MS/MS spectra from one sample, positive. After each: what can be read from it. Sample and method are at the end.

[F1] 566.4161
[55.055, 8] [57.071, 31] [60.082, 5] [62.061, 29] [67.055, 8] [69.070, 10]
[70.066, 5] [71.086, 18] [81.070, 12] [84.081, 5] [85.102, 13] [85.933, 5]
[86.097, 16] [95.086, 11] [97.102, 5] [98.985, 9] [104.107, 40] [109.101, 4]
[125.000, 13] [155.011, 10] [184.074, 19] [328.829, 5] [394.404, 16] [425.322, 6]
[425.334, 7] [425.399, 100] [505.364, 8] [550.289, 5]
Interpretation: Ion formula C29H61NO7P+; adduct and structure open. Likely class: Glycerophospholipids. RT = 3.6 min.
Assigned peaks: m/z 55.055 C4H7+ | m/z 57.071 C4H9+ | m/z 60.082 C3H10N+ | m/z 62.061 C2H8NO+ | m/z 67.055 C5H7+ | m/z 69.070 C5H9+ | m/z 70.066 C4H8N+ | m/z 71.086 C5H11+ | m/z 81.070 C6H9+ | m/z 84.081 C5H10N+ | m/z 85.102 C6H13+ | m/z 86.097 C5H12N+ | m/z 95.086 C7H11+ | m/z 97.102 C7H13+ | m/z 98.985 H4O4P+ | m/z 104.107 C5H14NO+ | m/z 109.101 C8H13+ | m/z 125.000 C2H6O4P+ | m/z 155.011 C3H8O5P+ | m/z 184.074 C5H15NO4P+ | m/z 394.404 C26H52NO+ | m/z 425.399 C27H53O3+

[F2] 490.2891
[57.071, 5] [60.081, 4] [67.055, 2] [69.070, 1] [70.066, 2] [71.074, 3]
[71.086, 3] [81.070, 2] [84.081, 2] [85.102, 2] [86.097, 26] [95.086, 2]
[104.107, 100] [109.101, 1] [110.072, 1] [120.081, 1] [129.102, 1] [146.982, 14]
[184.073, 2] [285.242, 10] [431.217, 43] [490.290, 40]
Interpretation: Lipid LPC 14:0 (C22H46NO7P, [M+Na]+), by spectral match. Branching and the place of the chain on the backbone are not determined. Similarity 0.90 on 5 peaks. RT = 2.8 min.
Assigned peaks: m/z 86.097 C5H12N+ | m/z 104.107 C5H14NO+ | m/z 146.982 C2H5NaO4P+ | m/z 285.242 C17H33O3+ | m/z 431.217 C19H37NaO7P+ (C3H9N lost) | m/z 490.290 C22H46NNaO7P+ precursor

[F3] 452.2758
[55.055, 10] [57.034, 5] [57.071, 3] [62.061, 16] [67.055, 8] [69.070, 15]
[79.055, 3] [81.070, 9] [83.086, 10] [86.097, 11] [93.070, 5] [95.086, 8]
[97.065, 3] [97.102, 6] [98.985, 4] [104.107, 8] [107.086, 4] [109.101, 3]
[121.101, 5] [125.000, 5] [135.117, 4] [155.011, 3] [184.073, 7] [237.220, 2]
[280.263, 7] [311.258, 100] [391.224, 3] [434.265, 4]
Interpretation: Ion formula C21H43NO7P+; adduct and structure open. Likely class: Glycerophospholipids. RT = 2.8 min.
Assigned peaks: m/z 55.055 C4H7+ | m/z 57.034 C3H5O+ | m/z 62.061 C2H8NO+ | m/z 67.055 C5H7+ | m/z 69.070 C5H9+ | m/z 81.070 C6H9+ | m/z 83.086 C6H11+ | m/z 86.097 C5H12N+ | m/z 93.070 C7H9+ | m/z 95.086 C7H11+ | m/z 97.102 C7H13+ | m/z 98.985 H4O4P+ | m/z 104.107 C5H14NO+ | m/z 121.101 C9H13+ | m/z 125.000 C2H6O4P+ | m/z 135.117 C10H15+ | m/z 184.073 C5H15NO4P+ | m/z 280.263 C18H34NO+ | m/z 311.258 C19H35O3+

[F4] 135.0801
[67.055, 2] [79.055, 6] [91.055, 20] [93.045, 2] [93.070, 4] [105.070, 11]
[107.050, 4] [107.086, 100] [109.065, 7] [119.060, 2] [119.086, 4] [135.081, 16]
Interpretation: Ion formula C9H11O+; adduct and structure open. Possibly formed in the source. RT = 2.8 min.
Assigned peaks: m/z 79.055 C6H7+ (C3H4O lost) | m/z 91.055 C7H7+ (C2H4O lost) | m/z 105.070 C8H9+ (CH2O lost) | m/z 107.086 C8H11+ (CO lost) | m/z 109.065 C7H9O+ (C2H2 lost) | m/z 135.081 C9H11O+ precursor

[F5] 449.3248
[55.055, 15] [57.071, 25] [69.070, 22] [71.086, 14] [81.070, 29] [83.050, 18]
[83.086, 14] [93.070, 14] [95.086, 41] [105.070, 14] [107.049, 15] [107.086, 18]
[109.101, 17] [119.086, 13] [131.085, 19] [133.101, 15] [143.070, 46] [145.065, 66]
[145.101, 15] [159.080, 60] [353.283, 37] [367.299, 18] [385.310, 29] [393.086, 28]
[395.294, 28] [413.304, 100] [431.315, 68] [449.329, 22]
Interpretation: Tentative composition C27H45O5+. RT = 3.1 min.
Assigned peaks: m/z 55.055 C4H7+ | m/z 57.071 C4H9+ | m/z 69.070 C5H9+ | m/z 71.086 C5H11+ | m/z 81.070 C6H9+ | m/z 83.050 C5H7O+ | m/z 83.086 C6H11+ | m/z 93.070 C7H9+ | m/z 95.086 C7H11+ | m/z 105.070 C8H9+ | m/z 107.049 C7H7O+ | m/z 107.086 C8H11+ | m/z 109.101 C8H13+ | m/z 119.086 C9H11+ | m/z 131.085 C10H11+ | m/z 133.101 C10H13+ | m/z 143.070 C7H11O3+ | m/z 145.065 C10H9O+ | m/z 145.101 C11H13+ | m/z 159.080 C11H11O+ | m/z 353.283 C25H37O+ (C2H8O4 lost) | m/z 367.299 C26H39O+ (CH6O4 lost) | m/z 385.310 C26H41O2+ (CH2O2 + H2O lost) | m/z 395.294 C27H39O2+ (3 H2O lost) | m/z 413.304 C27H41O3+ (2 H2O lost) | m/z 431.315 C27H43O4+ (H2O lost) | m/z 449.329 C27H45O5+ precursor

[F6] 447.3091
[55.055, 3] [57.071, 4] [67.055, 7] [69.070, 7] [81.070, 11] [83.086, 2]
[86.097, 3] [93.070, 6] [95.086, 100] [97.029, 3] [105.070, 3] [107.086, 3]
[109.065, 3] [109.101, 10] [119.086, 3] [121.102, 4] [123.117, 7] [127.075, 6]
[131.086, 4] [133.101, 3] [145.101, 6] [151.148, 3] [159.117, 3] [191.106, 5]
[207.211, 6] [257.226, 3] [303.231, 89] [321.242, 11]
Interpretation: Ion formula C27H43O5+; adduct and structure open. RT = 3.2 min.
Assigned peaks: m/z 67.055 C5H7+ | m/z 69.070 C5H9+ | m/z 81.070 C6H9+ | m/z 93.070 C7H9+ | m/z 95.086 C7H11+ | m/z 109.101 C8H13+ | m/z 123.117 C9H15+ | m/z 127.075 C7H11O2+ | m/z 131.086 C10H11+ | m/z 145.101 C11H13+ | m/z 191.106 C12H15O2+ | m/z 207.211 C15H27+ | m/z 303.231 C20H31O2+ | m/z 321.242 C20H33O3+
Structure candidates for C27H42O5 [M+H]+, most likely first: 0.19 CC(C)CCCC(C)C1CCC2C(=CC(=O)OC3(C)CCC(O)CC3=O)C(=O)CCC21C | 0.81 none of these

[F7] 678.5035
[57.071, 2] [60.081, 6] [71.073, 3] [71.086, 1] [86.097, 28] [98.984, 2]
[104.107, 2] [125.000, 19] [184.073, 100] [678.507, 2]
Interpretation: Level 3: PC 28:0 | C36H72NO8P | [M+H]+. Sum composition; the individual chains are not resolved. RT = 3.6 min.
Assigned peaks: m/z 60.081 C3H10N+ | m/z 86.097 C5H12N+ | m/z 125.000 C2H6O4P+ | m/z 184.073 C5H15NO4P+ | m/z 678.507 C36H73NO8P+ precursor

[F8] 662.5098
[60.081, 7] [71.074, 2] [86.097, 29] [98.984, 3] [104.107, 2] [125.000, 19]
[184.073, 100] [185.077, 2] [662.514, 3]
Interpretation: Level 3: PC O-28:1 | C36H72NO7P | [M+H]+. RT = 3.6 min.
Assigned peaks: m/z 60.081 C3H10N+ | m/z 86.097 C5H12N+ | m/z 125.000 C2H6O4P+ | m/z 184.073 C5H15NO4P+ | m/z 662.514 C36H73NO7P+ precursor

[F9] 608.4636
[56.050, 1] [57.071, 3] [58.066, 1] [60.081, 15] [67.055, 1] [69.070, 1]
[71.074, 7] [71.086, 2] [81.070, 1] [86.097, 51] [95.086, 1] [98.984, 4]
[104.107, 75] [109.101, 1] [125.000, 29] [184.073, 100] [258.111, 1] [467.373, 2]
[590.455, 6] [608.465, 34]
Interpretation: LPC 24:0, C32H66NO7P, [M+H]+; lysophosphatidylcholine by its class-specific fragments. The spectrum gives chain length, not branching or attachment site. RT = 3.4 min.
Assigned peaks: m/z 60.081 C3H10N+ | m/z 86.097 C5H12N+ | m/z 98.984 H4O4P+ | m/z 104.107 C5H14NO+ | m/z 125.000 C2H6O4P+ | m/z 184.073 C5H15NO4P+ | m/z 590.455 C32H65NO6P+ (H2O lost) | m/z 608.465 C32H67NO7P+ precursor

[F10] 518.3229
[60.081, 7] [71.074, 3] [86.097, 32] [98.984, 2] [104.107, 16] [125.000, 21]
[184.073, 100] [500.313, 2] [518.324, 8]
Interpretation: Ion formula C24H50NNaO7P+; adduct and structure open. Likely class: Glycerophospholipids. This ion alone may not settle the call. RT = 2.8 min.
Assigned peaks: m/z 60.081 C3H10N+ | m/z 86.097 C5H12N+ | m/z 104.107 C5H14NO+ | m/z 518.324 C24H50NNaO7P+ precursor

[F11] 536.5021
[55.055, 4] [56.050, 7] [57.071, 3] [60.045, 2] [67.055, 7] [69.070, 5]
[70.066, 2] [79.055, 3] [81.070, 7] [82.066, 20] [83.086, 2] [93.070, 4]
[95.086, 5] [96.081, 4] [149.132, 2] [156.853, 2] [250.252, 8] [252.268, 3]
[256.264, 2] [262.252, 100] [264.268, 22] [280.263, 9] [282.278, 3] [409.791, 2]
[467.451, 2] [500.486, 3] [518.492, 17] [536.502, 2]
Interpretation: C34H66NO3+; most likely C34H65NO3 as [M+H]+. No structure assigned. RT = 3.9 min.
Assigned peaks: m/z 55.055 C4H7+ | m/z 56.050 C3H6N+ | m/z 67.055 C5H7+ | m/z 69.070 C5H9+ | m/z 81.070 C6H9+ | m/z 82.066 C5H8N+ | m/z 93.070 C7H9+ | m/z 95.086 C7H11+ | m/z 96.081 C6H10N+ | m/z 262.252 C18H32N+ | m/z 264.268 C18H34N+ | m/z 280.263 C18H34NO+ | m/z 518.492 C34H64NO2+ (H2O lost) | m/z 536.502 C34H66NO3+ precursor

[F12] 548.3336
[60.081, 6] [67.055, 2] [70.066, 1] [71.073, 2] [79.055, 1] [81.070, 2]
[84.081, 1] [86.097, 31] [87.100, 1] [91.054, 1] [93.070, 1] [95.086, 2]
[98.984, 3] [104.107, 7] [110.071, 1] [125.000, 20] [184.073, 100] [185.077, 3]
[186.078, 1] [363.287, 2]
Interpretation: Ion formula C27H51NO8P+; adduct and structure open. RT = 2.9 min.
Assigned peaks: m/z 60.081 C3H10N+ | m/z 86.097 C5H12N+ | m/z 104.107 C5H14NO+ | m/z 125.000 C2H6O4P+ | m/z 184.073 C5H15NO4P+

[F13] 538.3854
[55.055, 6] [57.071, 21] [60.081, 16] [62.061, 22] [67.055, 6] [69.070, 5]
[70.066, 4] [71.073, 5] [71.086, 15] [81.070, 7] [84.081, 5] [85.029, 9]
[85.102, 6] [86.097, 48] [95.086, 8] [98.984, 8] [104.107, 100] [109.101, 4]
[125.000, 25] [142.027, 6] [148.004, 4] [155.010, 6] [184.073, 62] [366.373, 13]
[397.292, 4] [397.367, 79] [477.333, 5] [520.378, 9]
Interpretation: Ion formula C27H57NO7P+; adduct and structure open. RT = 3.3 min.
Assigned peaks: m/z 55.055 C4H7+ | m/z 57.071 C4H9+ | m/z 60.081 C3H10N+ | m/z 62.061 C2H8NO+ | m/z 67.055 C5H7+ | m/z 69.070 C5H9+ | m/z 71.086 C5H11+ | m/z 81.070 C6H9+ | m/z 84.081 C5H10N+ | m/z 85.029 C4H5O2+ | m/z 85.102 C6H13+ | m/z 86.097 C5H12N+ | m/z 95.086 C7H11+ | m/z 98.984 H4O4P+ | m/z 104.107 C5H14NO+ | m/z 109.101 C8H13+ | m/z 125.000 C2H6O4P+ | m/z 142.027 C2H9NO4P+ | m/z 155.010 C3H8O5P+ | m/z 184.073 C5H15NO4P+ | m/z 366.373 C24H48NO+ | m/z 397.367 C25H49O3+ | m/z 477.333 C25H50O6P+ (C2H7NO lost) | m/z 520.378 C27H55NO6P+ (H2O lost)

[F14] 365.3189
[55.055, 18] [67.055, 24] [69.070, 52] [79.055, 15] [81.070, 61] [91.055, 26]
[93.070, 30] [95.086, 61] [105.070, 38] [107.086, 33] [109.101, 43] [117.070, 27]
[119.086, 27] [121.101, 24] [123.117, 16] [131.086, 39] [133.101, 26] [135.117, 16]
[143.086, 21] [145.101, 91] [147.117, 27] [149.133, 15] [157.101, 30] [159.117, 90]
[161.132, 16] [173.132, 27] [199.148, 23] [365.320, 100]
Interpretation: Ion formula C27H41+; adduct and structure open. RT = 3.5 min.
Assigned peaks: m/z 55.055 C4H7+ | m/z 67.055 C5H7+ | m/z 69.070 C5H9+ | m/z 79.055 C6H7+ | m/z 81.070 C6H9+ | m/z 91.055 C7H7+ | m/z 93.070 C7H9+ | m/z 95.086 C7H11+ | m/z 105.070 C8H9+ | m/z 107.086 C8H11+ | m/z 109.101 C8H13+ | m/z 117.070 C9H9+ | m/z 119.086 C9H11+ | m/z 121.101 C9H13+ | m/z 123.117 C9H15+ | m/z 131.086 C10H11+ | m/z 133.101 C10H13+ | m/z 135.117 C10H15+ | m/z 143.086 C11H11+ | m/z 145.101 C11H13+ | m/z 147.117 C11H15+ | m/z 149.133 C11H17+ | m/z 157.101 C12H13+ | m/z 159.117 C12H15+ | m/z 161.132 C12H17+ | m/z 173.132 C13H17+ | m/z 199.148 C15H19+ | m/z 365.320 C27H41+ precursor
Structure candidates for C27H44O2 [M+H-2H2O]+, most likely first: 0.09 CC(C)=CCCC(C)C1CCC2C3C(O)C=C4CC(O)CCC4(C)C3CCC12C | 0.04 cholesta-5,7-dien-3beta,25-diol, CC(CCCC(C)(C)O)C1CCC2C3=CC=C4CC(O)CCC4(C)C3CCC21C | 0.87 none of these

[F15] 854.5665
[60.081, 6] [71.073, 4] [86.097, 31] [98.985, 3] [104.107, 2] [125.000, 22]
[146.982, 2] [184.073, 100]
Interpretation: Lipid PC 42:10 (C50H80NO8P, [M+H]+); chains and positions are not fixed. RT = 3.6 min.
Assigned peaks: m/z 60.081 C3H10N+ | m/z 86.097 C5H12N+ | m/z 125.000 C2H6O4P+ | m/z 184.073 C5H15NO4P+

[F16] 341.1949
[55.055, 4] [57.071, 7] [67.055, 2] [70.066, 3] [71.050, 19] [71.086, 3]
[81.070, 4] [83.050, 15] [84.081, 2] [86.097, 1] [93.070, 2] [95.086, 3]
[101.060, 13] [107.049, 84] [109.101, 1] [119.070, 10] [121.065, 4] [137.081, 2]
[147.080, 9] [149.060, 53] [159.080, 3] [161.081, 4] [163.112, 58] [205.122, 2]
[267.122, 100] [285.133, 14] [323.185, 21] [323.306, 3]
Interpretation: Ion formula C18H29O6+; adduct and structure open. Likely class: Benzene and substituted derivatives. RT = 2.8 min.
Assigned peaks: m/z 55.055 C4H7+ | m/z 57.071 C4H9+ | m/z 71.050 C4H7O+ | m/z 83.050 C5H7O+ | m/z 101.060 C5H9O2+ | m/z 107.049 C7H7O+ | m/z 119.070 C5H11O3+ | m/z 121.065 C8H9O+ | m/z 147.080 C10H11O+ | m/z 149.060 C9H9O2+ | m/z 163.112 C11H15O+ | m/z 267.122 C14H19O5+ (C4H10O lost) | m/z 285.133 C14H21O6+ (C4H8 lost) | m/z 323.185 C18H27O5+ (H2O lost)

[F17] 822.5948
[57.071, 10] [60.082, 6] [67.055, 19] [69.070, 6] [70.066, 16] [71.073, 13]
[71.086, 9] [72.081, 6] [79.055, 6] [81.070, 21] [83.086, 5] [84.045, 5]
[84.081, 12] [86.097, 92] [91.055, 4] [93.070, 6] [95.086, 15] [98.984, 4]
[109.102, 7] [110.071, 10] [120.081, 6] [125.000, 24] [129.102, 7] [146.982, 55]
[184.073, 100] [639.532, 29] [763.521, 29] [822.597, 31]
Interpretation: Ion formula C45H86NNaO8P+; adduct and structure open. Likely class: Glycerophospholipids. This ion alone may not settle the call. RT = 3.2 min.
Assigned peaks: m/z 57.071 C4H9+ | m/z 60.082 C3H10N+ | m/z 67.055 C5H7+ | m/z 69.070 C5H9+ | m/z 70.066 C4H8N+ | m/z 71.086 C5H11+ | m/z 72.081 C4H10N+ | m/z 79.055 C6H7+ | m/z 81.070 C6H9+ | m/z 83.086 C6H11+ | m/z 84.045 C4H6NO+ | m/z 84.081 C5H10N+ | m/z 86.097 C5H12N+ | m/z 91.055 C7H7+ | m/z 93.070 C7H9+ | m/z 95.086 C7H11+ | m/z 109.102 C8H13+ | m/z 120.081 C8H10N+ | m/z 146.982 C2H5NaO4P+ | m/z 822.597 C45H86NNaO8P+ precursor

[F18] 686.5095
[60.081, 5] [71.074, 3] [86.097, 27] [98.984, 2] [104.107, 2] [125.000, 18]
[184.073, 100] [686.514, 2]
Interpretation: Lipid: PC O-30:3 (C38H72NO7P, [M+H]+). Sum composition; the individual chains are not resolved. RT = 3.5 min.
Assigned peaks: m/z 60.081 C3H10N+ | m/z 86.097 C5H12N+ | m/z 125.000 C2H6O4P+ | m/z 184.073 C5H15NO4P+ | m/z 686.514 C38H73NO7P+ precursor

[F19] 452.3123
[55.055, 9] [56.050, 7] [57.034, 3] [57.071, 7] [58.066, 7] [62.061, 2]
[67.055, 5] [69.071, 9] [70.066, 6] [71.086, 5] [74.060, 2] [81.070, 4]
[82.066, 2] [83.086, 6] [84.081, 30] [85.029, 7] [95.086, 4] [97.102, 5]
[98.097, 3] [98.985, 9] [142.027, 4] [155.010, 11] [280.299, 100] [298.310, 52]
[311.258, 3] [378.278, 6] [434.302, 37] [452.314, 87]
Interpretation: Lipid LPE O-17:1 (C22H46NO6P, [M+H]+); chains and positions are not fixed. RT = 3.0 min.
Assigned peaks: m/z 55.055 C4H7+ | m/z 56.050 C3H6N+ | m/z 57.071 C4H9+ | m/z 58.066 C3H8N+ | m/z 67.055 C5H7+ | m/z 69.071 C5H9+ | m/z 70.066 C4H8N+ | m/z 71.086 C5H11+ | m/z 83.086 C6H11+ | m/z 84.081 C5H10N+ | m/z 85.029 C4H5O2+ | m/z 97.102 C7H13+ | m/z 98.985 H4O4P+ | m/z 142.027 C2H9NO4P+ | m/z 155.010 C3H8O5P+ | m/z 280.299 C19H38N+ | m/z 298.310 C19H40NO+ | m/z 378.278 C19H41NO4P+ (C3H6O2 lost) | m/z 434.302 C22H45NO5P+ (H2O lost) | m/z 452.314 C22H47NO6P+ precursor

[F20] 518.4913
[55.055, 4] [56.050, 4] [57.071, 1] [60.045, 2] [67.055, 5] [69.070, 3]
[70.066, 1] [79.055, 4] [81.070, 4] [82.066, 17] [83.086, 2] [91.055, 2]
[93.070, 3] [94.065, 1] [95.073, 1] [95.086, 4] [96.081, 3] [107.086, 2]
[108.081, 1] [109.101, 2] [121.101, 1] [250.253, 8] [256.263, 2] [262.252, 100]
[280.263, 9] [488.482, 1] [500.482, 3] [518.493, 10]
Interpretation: Ion formula C34H64NO2+; adduct and structure open. RT = 3.8 min.
Assigned peaks: m/z 56.050 C3H6N+ | m/z 67.055 C5H7+ | m/z 81.070 C6H9+ | m/z 82.066 C5H8N+ | m/z 95.086 C7H11+ | m/z 250.253 C17H32N+ | m/z 262.252 C18H32N+ | m/z 280.263 C18H34NO+ | m/z 518.493 C34H64NO2+ precursor

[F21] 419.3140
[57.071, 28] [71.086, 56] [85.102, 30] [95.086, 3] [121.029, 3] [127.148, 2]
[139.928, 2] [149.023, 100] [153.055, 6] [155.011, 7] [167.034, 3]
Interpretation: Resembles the [M+H]+ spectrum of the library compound (CC(CC(=O)OCC=CCO)C1CCC2C3CCC4CC(O)CCC4(C)C3CCC12C, m/z 433.3312); the precursor differs by -CH2. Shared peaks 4, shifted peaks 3. Likely C26H42O4, observed as [M+H]+. Probably one CH2 fewer (demethylated form or lower homolog); the site is not known. The formula is firmer than the structure. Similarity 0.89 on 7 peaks. RT = 3.7 min.
Assigned peaks: m/z 57.071 C4H9+ | m/z 71.086 C5H11+ | m/z 85.102 C6H13+ | m/z 121.029 C7H5O2+ | m/z 127.148 C9H19+ | m/z 149.023 C8H5O3+ | m/z 167.034 C8H7O4+

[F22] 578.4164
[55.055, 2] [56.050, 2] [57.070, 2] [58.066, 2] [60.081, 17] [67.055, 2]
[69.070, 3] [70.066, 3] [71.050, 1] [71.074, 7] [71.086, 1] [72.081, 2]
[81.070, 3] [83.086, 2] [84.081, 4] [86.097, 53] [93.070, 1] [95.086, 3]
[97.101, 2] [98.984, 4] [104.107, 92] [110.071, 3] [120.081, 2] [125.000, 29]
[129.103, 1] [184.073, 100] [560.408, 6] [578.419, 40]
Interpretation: Fragments are those of a lysophosphatidylcholine. Mass fits LPC 22:1, C30H60NO7P, as [M+H]+. The chain is known only by its carbons and double bonds. RT = 3.2 min.
Assigned peaks: m/z 60.081 C3H10N+ | m/z 86.097 C5H12N+ | m/z 104.107 C5H14NO+ | m/z 125.000 C2H6O4P+ | m/z 184.073 C5H15NO4P+ | m/z 560.408 C30H59NO6P+ (H2O lost) | m/z 578.419 C30H61NO7P+ precursor

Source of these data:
Source: Golden Syrian hamster
Mass spectrometer: Q Exactive Plus
Run details: health: infected with Leishmania donovani; method: C8 column, positive mode, Q Exactive Plus; treatment: no antibiotics; material: gut
Dataset: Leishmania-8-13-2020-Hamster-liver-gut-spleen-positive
